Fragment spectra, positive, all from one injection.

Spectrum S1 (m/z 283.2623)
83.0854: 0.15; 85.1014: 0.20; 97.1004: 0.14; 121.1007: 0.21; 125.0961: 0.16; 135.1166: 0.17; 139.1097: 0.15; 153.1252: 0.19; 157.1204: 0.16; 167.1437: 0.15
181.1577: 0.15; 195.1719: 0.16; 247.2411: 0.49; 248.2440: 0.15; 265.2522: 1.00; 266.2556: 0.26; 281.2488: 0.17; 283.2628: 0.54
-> Ion formula C18H35O2+; adduct and structure open. (p = 1.00). Retention time: 487 s.
Peaks: 83.0854 C6H11+; 85.1014 C6H13+; 97.1004 C7H13+; 121.1007 C9H13+; 125.0961 C8H13O+; 135.1166 C10H15+; 157.1204 C9H17O2+; 181.1577 C12H21O+; 247.2411 C18H31+ (2 H2O lost); 265.2522 C18H33O+ (H2O lost); 283.2628 C18H35O2+ precursor

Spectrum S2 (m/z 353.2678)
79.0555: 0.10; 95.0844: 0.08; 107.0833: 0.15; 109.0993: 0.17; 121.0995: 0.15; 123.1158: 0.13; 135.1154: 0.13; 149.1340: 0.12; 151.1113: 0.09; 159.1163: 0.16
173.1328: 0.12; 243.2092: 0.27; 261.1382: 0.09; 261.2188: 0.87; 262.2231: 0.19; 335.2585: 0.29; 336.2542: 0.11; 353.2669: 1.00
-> Likely formula C21H36O4 ([M+H]+, ion C21H37O4+). (p = 0.95). Retention time: 488 s.
Peaks: 95.0844 C7H11+; 121.0995 C9H13+; 123.1158 C9H15+; 135.1154 C10H15+; 151.1113 C10H15O+; 159.1163 C12H15+; 173.1328 C13H17+; 243.2092 C18H27+; 261.2188 C18H29O+ (C3H8O3 lost); 335.2585 C21H35O3+ (H2O lost); 353.2669 C21H37O4+ precursor

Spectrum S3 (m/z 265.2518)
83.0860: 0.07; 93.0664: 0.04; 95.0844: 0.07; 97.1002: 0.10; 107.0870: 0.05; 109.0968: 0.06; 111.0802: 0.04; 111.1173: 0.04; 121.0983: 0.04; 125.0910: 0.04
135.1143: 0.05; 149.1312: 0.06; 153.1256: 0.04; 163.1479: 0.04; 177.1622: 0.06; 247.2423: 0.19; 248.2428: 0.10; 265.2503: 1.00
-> Ion formula C18H33O+; adduct and structure open. (p = 1.00). Retention time: 488 s.
Peaks: 83.0860 C6H11+; 95.0844 C7H11+; 97.1002 C7H13+; 111.0802 C7H11O+; 111.1173 C8H15+; 149.1312 C11H17+; 153.1256 C10H17O+; 163.1479 C12H19+; 177.1622 C13H21+ (C5H12O lost); 247.2423 C18H31+ (H2O lost); 265.2503 C18H33O+ precursor

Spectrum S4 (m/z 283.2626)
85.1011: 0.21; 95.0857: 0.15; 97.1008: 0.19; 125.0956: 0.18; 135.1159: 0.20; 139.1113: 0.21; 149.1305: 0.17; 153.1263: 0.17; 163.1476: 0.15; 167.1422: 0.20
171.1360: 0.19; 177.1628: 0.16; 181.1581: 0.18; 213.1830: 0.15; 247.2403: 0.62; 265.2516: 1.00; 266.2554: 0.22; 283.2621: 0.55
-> Ion formula C18H35O2+; adduct and structure open. (p = 1.00). Retention time: 490 s.
Peaks: 85.1011 C6H13+; 95.0857 C7H11+; 97.1008 C7H13+; 125.0956 C8H13O+; 135.1159 C10H15+; 139.1113 C9H15O+; 153.1263 C10H17O+; 167.1422 C11H19O+; 171.1360 C10H19O2+; 181.1581 C12H21O+; 213.1830 C13H25O2+ (C5H10 lost); 247.2403 C18H31+ (2 H2O lost); 265.2516 C18H33O+ (H2O lost); 283.2621 C18H35O2+ precursor

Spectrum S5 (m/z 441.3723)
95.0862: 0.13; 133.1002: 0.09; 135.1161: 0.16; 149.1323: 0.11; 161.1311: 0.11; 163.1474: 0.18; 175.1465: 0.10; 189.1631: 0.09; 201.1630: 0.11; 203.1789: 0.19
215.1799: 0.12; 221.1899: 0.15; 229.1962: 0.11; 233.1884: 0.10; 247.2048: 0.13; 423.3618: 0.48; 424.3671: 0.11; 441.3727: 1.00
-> Ion formula C30H49O2+; adduct and structure open. (p = 0.99). Retention time: 493 s.
Peaks: 95.0862 C7H11+; 133.1002 C10H13+; 135.1161 C10H15+; 149.1323 C11H17+; 161.1311 C12H17+; 163.1474 C12H19+; 175.1465 C13H19+; 189.1631 C14H21+; 201.1630 C15H21+; 203.1789 C15H23+; 215.1799 C16H23+; 221.1899 C15H25O+; 233.1884 C16H25O+; 247.2048 C17H27O+; 423.3618 C30H47O+ (H2O lost); 441.3727 C30H49O2+ precursor

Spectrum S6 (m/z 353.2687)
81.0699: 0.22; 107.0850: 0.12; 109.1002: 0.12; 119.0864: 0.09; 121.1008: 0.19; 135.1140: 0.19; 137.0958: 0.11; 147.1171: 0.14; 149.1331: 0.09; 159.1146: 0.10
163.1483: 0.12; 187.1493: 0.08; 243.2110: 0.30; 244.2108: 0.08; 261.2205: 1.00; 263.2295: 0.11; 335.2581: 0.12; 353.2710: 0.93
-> [M+H]+ of C21H36O4. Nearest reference: MG 18:3; the fit is partial. Retention time: 493 s.
Peaks: 81.0699 C6H9+; 107.0850 C8H11+; 109.1002 C8H13+; 121.1008 C9H13+; 137.0958 C9H13O+; 147.1171 C11H15+; 163.1483 C12H19+; 243.2110 C18H27+; 261.2205 C18H29O+ (C3H8O3 lost); 335.2581 C21H35O3+ (H2O lost); 353.2710 C21H37O4+ precursor

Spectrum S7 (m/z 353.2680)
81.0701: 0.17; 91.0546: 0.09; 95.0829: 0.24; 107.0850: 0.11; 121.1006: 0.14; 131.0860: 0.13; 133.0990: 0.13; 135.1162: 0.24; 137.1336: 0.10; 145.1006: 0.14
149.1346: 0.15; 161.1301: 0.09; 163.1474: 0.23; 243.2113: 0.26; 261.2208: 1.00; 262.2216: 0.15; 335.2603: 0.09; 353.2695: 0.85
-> Ion formula C21H37O4+; adduct and structure open. (p = 1.00). Retention time: 496 s.
Peaks: 81.0701 C6H9+; 91.0546 C7H7+; 107.0850 C8H11+; 121.1006 C9H13+; 131.0860 C10H11+; 135.1162 C10H15+; 145.1006 C11H13+; 163.1474 C12H19+; 243.2113 C18H27+; 261.2208 C18H29O+ (C3H8O3 lost); 353.2695 C21H37O4+ precursor

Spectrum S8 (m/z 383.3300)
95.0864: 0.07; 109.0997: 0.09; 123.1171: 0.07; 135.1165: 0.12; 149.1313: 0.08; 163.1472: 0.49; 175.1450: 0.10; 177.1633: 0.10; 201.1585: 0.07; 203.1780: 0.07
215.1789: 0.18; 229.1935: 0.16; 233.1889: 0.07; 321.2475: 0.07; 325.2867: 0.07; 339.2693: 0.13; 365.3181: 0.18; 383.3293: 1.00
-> Ion formula C27H43O+; adduct and structure open. (p = 0.99). Retention time: 496 s.
Peaks: 109.0997 C8H13+; 123.1171 C9H15+; 135.1165 C10H15+; 149.1313 C11H17+; 163.1472 C12H19+; 177.1633 C13H21+; 203.1780 C15H23+; 215.1789 C16H23+; 229.1935 C17H25+; 233.1889 C16H25O+; 325.2867 C24H37+ (C3H6O lost); 365.3181 C27H41+ (H2O lost); 383.3293 C27H43O+ precursor

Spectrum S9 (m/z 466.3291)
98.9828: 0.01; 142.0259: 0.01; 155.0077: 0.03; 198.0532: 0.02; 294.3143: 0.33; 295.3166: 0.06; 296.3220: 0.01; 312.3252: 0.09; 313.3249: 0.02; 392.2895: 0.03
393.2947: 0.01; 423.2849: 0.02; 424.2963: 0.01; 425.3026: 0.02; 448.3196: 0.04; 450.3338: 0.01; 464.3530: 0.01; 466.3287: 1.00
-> Likely formula C23H48NO6P ([M+H]+, ion C23H49NO6P+). Likely class: Glycerophospholipids. (p = 0.97). Retention time: 500 s.
Peaks: 294.3143 C20H40N+; 312.3252 C20H42NO+; 392.2895 C20H43NO4P+ (C3H6O2 lost); 423.2849 C21H44O6P+ (C2H5N lost); 425.3026 C21H46O6P+ (C2H3N lost); 448.3196 C23H47NO5P+ (H2O lost); 466.3287 C23H49NO6P+ precursor
Ranked candidates for C23H48NO6P [M+H]+: CCCCCCCCC=CCCCCCCCCNCCOP(=O)(O)OCC(O)CO (in silico) (0.09); something else (0.91)

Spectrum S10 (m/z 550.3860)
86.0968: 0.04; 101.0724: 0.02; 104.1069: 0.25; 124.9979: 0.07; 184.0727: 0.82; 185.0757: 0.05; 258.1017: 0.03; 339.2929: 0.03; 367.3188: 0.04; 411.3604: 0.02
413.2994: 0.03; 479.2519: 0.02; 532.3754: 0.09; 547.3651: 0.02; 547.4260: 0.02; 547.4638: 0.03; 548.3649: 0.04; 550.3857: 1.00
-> lysophosphatidylcholine; LPC 20:1; C28H56NO7P; [M+H]+. Retention time: 503 s.
Peaks: 86.0968 C5H12N+; 104.1069 C5H14NO+; 184.0727 C5H15NO4P+; 367.3188 C23H43O3+; 532.3754 C28H55NO6P+ (H2O lost); 550.3857 C28H57NO7P+ precursor

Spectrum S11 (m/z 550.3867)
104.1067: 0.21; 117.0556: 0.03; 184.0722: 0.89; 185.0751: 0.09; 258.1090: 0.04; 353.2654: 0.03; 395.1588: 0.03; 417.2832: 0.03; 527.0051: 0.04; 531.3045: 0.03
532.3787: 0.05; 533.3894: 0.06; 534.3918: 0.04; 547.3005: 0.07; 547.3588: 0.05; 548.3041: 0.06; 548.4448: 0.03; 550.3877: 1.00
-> Level 3: LPC 20:1 | C28H56NO7P | [M+H]+. Retention time: 504 s.
Peaks: 104.1067 C5H14NO+; 184.0722 C5H15NO4P+; 258.1090 C8H21NO6P+; 550.3877 C28H57NO7P+ precursor

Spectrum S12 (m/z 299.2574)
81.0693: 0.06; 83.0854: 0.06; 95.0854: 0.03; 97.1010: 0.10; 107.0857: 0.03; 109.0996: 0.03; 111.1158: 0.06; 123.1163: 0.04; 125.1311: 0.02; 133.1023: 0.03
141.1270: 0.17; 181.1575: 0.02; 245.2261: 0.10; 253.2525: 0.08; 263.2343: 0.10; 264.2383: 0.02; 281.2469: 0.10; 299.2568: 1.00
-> Ion formula C18H35O3+; adduct and structure open. (p = 1.00). Retention time: 506 s.
Peaks: 81.0693 C6H9+; 83.0854 C6H11+; 95.0854 C7H11+; 97.1010 C7H13+; 107.0857 C8H11+; 109.0996 C8H13+; 111.1158 C8H15+; 123.1163 C9H15+; 125.1311 C9H17+; 141.1270 C9H17O+; 181.1575 C12H21O+; 245.2261 C18H29+ (3 H2O lost); 253.2525 C17H33O+ (CH2O2 lost); 263.2343 C18H31O+ (2 H2O lost); 281.2469 C18H33O2+ (H2O lost); 299.2568 C18H35O3+ precursor

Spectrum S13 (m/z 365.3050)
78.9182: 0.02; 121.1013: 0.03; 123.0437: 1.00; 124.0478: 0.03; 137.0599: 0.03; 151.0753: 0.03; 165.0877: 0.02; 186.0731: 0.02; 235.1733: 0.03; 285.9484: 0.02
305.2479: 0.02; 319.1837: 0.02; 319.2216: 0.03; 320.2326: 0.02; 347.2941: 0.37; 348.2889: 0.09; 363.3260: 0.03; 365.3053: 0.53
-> Likely formula C23H40O3 ([M+H]+, ion C23H41O3+). (p = 0.95). Retention time: 507 s.
Peaks: 123.0437 C7H7O2+; 347.2941 C23H39O2+ (H2O lost); 365.3053 C23H41O3+ precursor
Ranked candidates for C23H40O3 [M+H]+: 5-[(2R)-2-hydroxyheptadecyl]benzene-1,3-diol, CCCCCCCCCCCCCCCC(O)Cc1cc(O)cc(O)c1 (0.04); Hansfordiol A, CC(O)CCCCCCCCCCCCCCCc1cc(O)cc(O)c1 (0.03); Hansfordiol C, CCC(O)CCCCCCCCCCCCCCc1cc(O)cc(O)c1 (0.03); something else (0.90)

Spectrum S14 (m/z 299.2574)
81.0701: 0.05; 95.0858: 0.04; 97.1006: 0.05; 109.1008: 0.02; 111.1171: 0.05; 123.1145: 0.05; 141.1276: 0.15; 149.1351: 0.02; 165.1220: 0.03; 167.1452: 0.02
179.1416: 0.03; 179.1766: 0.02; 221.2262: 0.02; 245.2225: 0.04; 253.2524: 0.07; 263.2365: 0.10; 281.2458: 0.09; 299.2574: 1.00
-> Ion formula C18H35O3+; adduct and structure open. (p = 1.00). Retention time: 507 s.
Peaks: 81.0701 C6H9+; 95.0858 C7H11+; 97.1006 C7H13+; 109.1008 C8H13+; 111.1171 C8H15+; 141.1276 C9H17O+; 221.2262 C16H29+ (C2H6O3 lost); 253.2524 C17H33O+ (CH2O2 lost); 263.2365 C18H31O+ (2 H2O lost); 281.2458 C18H33O2+ (H2O lost); 299.2574 C18H35O3+ precursor

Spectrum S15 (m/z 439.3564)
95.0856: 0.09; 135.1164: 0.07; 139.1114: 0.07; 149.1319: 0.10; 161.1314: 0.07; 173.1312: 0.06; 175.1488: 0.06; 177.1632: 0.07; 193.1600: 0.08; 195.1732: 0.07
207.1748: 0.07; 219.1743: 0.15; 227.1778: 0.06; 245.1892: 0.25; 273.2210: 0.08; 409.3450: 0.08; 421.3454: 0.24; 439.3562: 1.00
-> Ion formula C30H47O2+; adduct and structure open. (p = 1.00). Retention time: 509 s.
Peaks: 95.0856 C7H11+; 135.1164 C10H15+; 139.1114 C9H15O+; 149.1319 C11H17+; 161.1314 C12H17+; 173.1312 C13H17+; 177.1632 C13H21+; 195.1732 C13H23O+; 207.1748 C14H23O+; 219.1743 C15H23O+; 227.1778 C17H23+; 245.1892 C17H25O+; 273.2210 C19H29O+; 409.3450 C29H45O+ (CH2O lost); 421.3454 C30H45O+ (H2O lost); 439.3562 C30H47O2+ precursor

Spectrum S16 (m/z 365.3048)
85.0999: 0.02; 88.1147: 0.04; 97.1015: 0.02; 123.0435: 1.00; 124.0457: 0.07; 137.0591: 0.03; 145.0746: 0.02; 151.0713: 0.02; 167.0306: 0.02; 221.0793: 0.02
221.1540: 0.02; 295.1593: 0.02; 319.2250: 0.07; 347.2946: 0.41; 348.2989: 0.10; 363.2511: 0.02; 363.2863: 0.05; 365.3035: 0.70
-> Likely formula C23H40O3 ([M+H]+, ion C23H41O3+). (p = 0.97). Retention time: 509 s.
Peaks: 123.0435 C7H7O2+; 347.2946 C23H39O2+ (H2O lost); 365.3035 C23H41O3+ precursor
Ranked candidates for C23H40O3 [M+H]+: 5-[(2R)-2-hydroxyheptadecyl]benzene-1,3-diol, CCCCCCCCCCCCCCCC(O)Cc1cc(O)cc(O)c1 (0.04); Hansfordiol A, CC(O)CCCCCCCCCCCCCCCc1cc(O)cc(O)c1 (0.03); Hansfordiol C, CCC(O)CCCCCCCCCCCCCCc1cc(O)cc(O)c1 (0.03); something else (0.90)

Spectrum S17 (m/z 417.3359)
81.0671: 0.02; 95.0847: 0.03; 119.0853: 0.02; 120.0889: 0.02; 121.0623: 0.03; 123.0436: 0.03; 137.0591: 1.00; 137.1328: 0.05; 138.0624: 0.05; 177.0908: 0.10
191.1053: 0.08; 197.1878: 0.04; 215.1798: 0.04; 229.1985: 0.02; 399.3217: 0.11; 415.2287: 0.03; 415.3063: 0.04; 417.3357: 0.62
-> Ion formula C27H45O3+; adduct and structure open. (p = 0.99). Retention time: 514 s.
Peaks: 137.0591 C8H9O2+; 137.1328 C10H17+; 177.0908 C11H13O2+; 191.1053 C12H15O2+; 399.3217 C27H43O2+ (H2O lost); 417.3357 C27H45O3+ precursor

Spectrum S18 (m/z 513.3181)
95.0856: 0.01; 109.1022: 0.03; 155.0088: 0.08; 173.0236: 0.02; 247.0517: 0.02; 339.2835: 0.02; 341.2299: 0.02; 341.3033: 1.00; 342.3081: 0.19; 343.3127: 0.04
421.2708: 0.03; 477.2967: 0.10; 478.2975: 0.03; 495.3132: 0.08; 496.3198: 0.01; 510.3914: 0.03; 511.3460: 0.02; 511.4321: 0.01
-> [M+H]+ of LPG 18:0, C24H49O9P. (p = 0.97). Retention time: 520 s.
Peaks: 155.0088 C3H8O5P+; 341.3033 C21H41O3+; 477.2967 C24H46O7P+ (2 H2O lost)

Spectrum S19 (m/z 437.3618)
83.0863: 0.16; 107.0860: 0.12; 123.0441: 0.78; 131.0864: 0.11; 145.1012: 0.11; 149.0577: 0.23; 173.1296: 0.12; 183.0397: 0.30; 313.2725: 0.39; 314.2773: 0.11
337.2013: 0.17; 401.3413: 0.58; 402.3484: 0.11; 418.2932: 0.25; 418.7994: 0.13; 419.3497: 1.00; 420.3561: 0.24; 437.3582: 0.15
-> Likely formula C27H48O4 ([M+H]+, ion C27H49O4+). (p = 0.92). Retention time: 520 s.
Peaks: 83.0863 C6H11+; 107.0860 C8H11+; 123.0441 C7H7O2+; 145.1012 C11H13+; 313.2725 C19H37O3+; 401.3413 C27H45O2+ (2 H2O lost); 402.3484 C27H46O2+•; 419.3497 C27H47O3+ (H2O lost); 420.3561 C27H48O3+•; 437.3582 C27H49O4+ precursor
Ranked candidates for C27H48O4 [M+H]+: CCCCCCCCC(O)C(O)CCCCCCCCCCCc1cc(O)cc(O)c1 (in silico) (0.08); CCCCCCCCCCCCCCCCCCCC(O)C(O)c1cc(O)cc(O)c1 (in silico) (0.03); something else (0.89)

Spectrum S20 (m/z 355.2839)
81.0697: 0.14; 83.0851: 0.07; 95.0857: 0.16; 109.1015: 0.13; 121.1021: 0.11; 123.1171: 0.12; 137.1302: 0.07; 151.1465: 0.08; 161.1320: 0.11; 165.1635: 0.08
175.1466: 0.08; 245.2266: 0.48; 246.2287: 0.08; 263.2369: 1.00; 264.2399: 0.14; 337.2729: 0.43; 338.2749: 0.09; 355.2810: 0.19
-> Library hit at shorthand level: MG 18:2 | C21H38O4 | [M+H]+. Retention time: 521 s.
Peaks: 81.0697 C6H9+; 83.0851 C6H11+; 95.0857 C7H11+; 109.1015 C8H13+; 123.1171 C9H15+; 151.1465 C11H19+; 161.1320 C12H17+; 165.1635 C12H21+; 175.1466 C13H19+; 245.2266 C18H29+; 263.2369 C18H31O+ (C3H8O3 lost); 337.2729 C21H37O3+ (H2O lost); 355.2810 C21H39O4+ precursor

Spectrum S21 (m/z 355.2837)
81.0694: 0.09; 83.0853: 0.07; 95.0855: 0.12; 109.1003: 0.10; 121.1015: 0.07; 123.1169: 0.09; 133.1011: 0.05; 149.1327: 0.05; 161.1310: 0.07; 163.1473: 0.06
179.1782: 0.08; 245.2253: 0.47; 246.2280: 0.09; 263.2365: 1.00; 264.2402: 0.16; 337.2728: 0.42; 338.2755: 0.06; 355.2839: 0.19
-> Lipid MG 18:2 (C21H38O4, [M+H]+), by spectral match. Retention time: 522 s.
Peaks: 81.0694 C6H9+; 83.0853 C6H11+; 95.0855 C7H11+; 109.1003 C8H13+; 121.1015 C9H13+; 123.1169 C9H15+; 133.1011 C10H13+; 149.1327 C11H17+; 161.1310 C12H17+; 163.1473 C12H19+; 179.1782 C13H23+; 245.2253 C18H29+; 263.2365 C18H31O+ (C3H8O3 lost); 337.2728 C21H37O3+ (H2O lost); 355.2839 C21H39O4+ precursor

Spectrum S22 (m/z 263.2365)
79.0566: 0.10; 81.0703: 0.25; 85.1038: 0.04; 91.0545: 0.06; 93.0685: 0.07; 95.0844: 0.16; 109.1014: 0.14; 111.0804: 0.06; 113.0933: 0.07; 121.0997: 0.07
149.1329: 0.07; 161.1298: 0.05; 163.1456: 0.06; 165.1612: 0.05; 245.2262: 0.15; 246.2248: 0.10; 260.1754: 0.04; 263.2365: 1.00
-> Ion formula C18H31O+; adduct and structure open. Possibly formed in the source. (p = 1.00). Retention time: 522 s.
Peaks: 81.0703 C6H9+; 91.0545 C7H7+; 93.0685 C7H9+; 95.0844 C7H11+; 109.1014 C8H13+; 111.0804 C7H11O+; 121.0997 C9H13+; 149.1329 C11H17+; 245.2262 C18H29+ (H2O lost); 263.2365 C18H31O+ precursor

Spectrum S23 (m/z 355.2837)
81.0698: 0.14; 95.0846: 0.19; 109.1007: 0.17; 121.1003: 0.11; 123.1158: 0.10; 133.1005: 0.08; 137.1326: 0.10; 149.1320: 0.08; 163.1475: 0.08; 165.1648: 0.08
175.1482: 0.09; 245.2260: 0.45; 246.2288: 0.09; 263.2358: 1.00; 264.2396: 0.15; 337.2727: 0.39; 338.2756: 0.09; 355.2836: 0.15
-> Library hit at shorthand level: MG 18:2 | C21H38O4 | [M+H]+. Retention time: 523 s.
Peaks: 81.0698 C6H9+; 95.0846 C7H11+; 109.1007 C8H13+; 121.1003 C9H13+; 123.1158 C9H15+; 133.1005 C10H13+; 137.1326 C10H17+; 149.1320 C11H17+; 163.1475 C12H19+; 175.1482 C13H19+; 245.2260 C18H29+; 263.2358 C18H31O+ (C3H8O3 lost); 337.2727 C21H37O3+ (H2O lost); 355.2836 C21H39O4+ precursor

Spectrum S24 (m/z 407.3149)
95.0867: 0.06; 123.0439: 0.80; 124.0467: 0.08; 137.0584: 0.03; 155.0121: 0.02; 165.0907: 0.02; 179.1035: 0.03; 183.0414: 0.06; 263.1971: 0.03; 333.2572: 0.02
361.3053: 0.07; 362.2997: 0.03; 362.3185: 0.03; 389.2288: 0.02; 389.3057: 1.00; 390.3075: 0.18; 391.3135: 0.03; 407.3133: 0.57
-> Likely formula C25H42O4 ([M+H]+, ion C25H43O4+). (p = 0.97). Retention time: 537 s.
Peaks: 123.0439 C7H7O2+; 389.3057 C25H41O3+ (H2O lost); 407.3133 C25H43O4+ precursor
Ranked candidates for C25H42O4 [M+H]+: O=C(O)CCCCCCCCCCCCCCCCCCc1cc(O)cc(O)c1 (in silico) (0.10); something else (0.90)

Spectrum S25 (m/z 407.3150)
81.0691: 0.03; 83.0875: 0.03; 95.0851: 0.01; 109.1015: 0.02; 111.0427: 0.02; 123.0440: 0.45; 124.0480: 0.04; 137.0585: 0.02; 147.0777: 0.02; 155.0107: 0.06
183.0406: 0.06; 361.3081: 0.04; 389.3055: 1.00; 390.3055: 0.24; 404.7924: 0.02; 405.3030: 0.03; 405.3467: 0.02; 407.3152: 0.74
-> Likely formula C25H42O4 ([M+H]+, ion C25H43O4+). (p = 0.98). Retention time: 538 s.
Peaks: 123.0440 C7H7O2+; 361.3081 C24H41O2+ (CH2O2 lost); 389.3055 C25H41O3+ (H2O lost); 407.3152 C25H43O4+ precursor
Ranked candidates for C25H42O4 [M+H]+: O=C(O)CCCCCCCCCCCCCCCCCCc1cc(O)cc(O)c1 (in silico) (0.10); something else (0.90)

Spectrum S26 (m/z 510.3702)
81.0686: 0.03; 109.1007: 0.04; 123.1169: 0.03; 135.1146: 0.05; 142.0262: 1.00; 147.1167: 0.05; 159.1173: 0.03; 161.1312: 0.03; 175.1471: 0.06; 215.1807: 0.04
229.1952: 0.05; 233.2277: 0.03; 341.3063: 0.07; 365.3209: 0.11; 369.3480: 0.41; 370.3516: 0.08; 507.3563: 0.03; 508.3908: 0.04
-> Level 3: C29H52NO4P | [M+H]+ | C(CCC(C)C)C(C)C1CCC2C3CC=C4CC(OP(=O)(O)OCCN)CCC4(C)C3CCC12C or isomer. Retention time: 539 s.
Peaks: 81.0686 C6H9+; 109.1007 C8H13+; 123.1169 C9H15+; 142.0262 C2H9NO4P+; 147.1167 C11H15+; 161.1312 C12H17+; 175.1471 C13H19+; 229.1952 C17H25+; 369.3480 C27H45+

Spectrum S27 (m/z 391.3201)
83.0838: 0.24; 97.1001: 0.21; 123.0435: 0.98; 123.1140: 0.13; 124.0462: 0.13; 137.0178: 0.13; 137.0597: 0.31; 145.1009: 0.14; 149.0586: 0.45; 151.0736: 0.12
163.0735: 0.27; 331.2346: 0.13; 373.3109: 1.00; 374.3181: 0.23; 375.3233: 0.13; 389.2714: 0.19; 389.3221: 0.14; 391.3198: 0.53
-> Ion formula C25H43O3+; adduct and structure open. (p = 0.98). Retention time: 540 s.
Peaks: 97.1001 C7H13+; 123.0435 C7H7O2+; 137.0597 C8H9O2+; 145.1009 C11H13+; 149.0586 C9H9O2+; 151.0736 C9H11O2+; 163.0735 C10H11O2+; 373.3109 C25H41O2+ (H2O lost); 374.3181 C25H42O2+•; 391.3198 C25H43O3+ precursor
Ranked candidates for C25H42O3 [M+H]+: 2-[(Z,2S)-2-hydroxynonadec-14-enyl]benzene-1,4-diol, CCCCC=CCCCCCCCCCCCC(O)Cc1cc(O)ccc1O (0.14); 2-(19-hydroxynonadec-1-enyl)benzene-1,3-diol, OCCCCCCCCCCCCCCCCCC=Cc1c(O)cccc1O (0.05); something else (0.81)

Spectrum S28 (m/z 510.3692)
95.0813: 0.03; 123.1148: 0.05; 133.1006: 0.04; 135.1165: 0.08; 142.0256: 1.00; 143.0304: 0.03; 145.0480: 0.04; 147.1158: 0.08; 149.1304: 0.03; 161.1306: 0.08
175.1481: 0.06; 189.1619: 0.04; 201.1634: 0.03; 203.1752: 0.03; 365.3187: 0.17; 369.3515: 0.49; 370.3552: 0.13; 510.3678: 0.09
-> Level 3: C29H52NO4P | [M+H]+ | CC(C)CCCC(C)C1CCC2C3CC=C4CC(OP(=O)(O)OCCN)CCC4(C)C3CCC12C or isomer. Retention time: 541 s.
Peaks: 133.1006 C10H13+; 135.1165 C10H15+; 142.0256 C2H9NO4P+; 147.1158 C11H15+; 161.1306 C12H17+; 175.1481 C13H19+; 189.1619 C14H21+; 201.1634 C15H21+; 369.3515 C27H45+; 510.3678 C29H53NO4P+ precursor

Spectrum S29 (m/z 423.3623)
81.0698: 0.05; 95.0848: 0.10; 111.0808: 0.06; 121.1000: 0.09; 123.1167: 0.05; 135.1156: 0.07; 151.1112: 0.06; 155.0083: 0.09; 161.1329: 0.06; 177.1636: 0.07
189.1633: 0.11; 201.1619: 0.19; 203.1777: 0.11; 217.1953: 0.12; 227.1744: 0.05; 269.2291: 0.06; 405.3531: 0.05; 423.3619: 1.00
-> Ion formula C30H47O+; adduct and structure open. (p = 0.98). Retention time: 542 s.
Peaks: 81.0698 C6H9+; 95.0848 C7H11+; 111.0808 C7H11O+; 121.1000 C9H13+; 123.1167 C9H15+; 135.1156 C10H15+; 151.1112 C10H15O+; 177.1636 C13H21+; 189.1633 C14H21+; 201.1619 C15H21+; 203.1777 C15H23+; 217.1953 C16H25+; 423.3619 C30H47O+ precursor

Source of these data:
Organism: Mus musculus
Mass spectrometer: Bruker impact HD (Q-TOF)
Preparation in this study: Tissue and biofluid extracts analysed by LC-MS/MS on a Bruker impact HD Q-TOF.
Study design: Metabolomics of maternal and fetal tissues and biofluids in a mouse maternal immune stimulation (MIA) model at embryonic day 17.5. Dams were injected with saline or poly(I:C), and many organs were sampled to study the fetomaternal metabolome and the microbiome's role.
Treatment: saline (vehicle control)
Material: feces
Time: embryonic day 17.5
Study: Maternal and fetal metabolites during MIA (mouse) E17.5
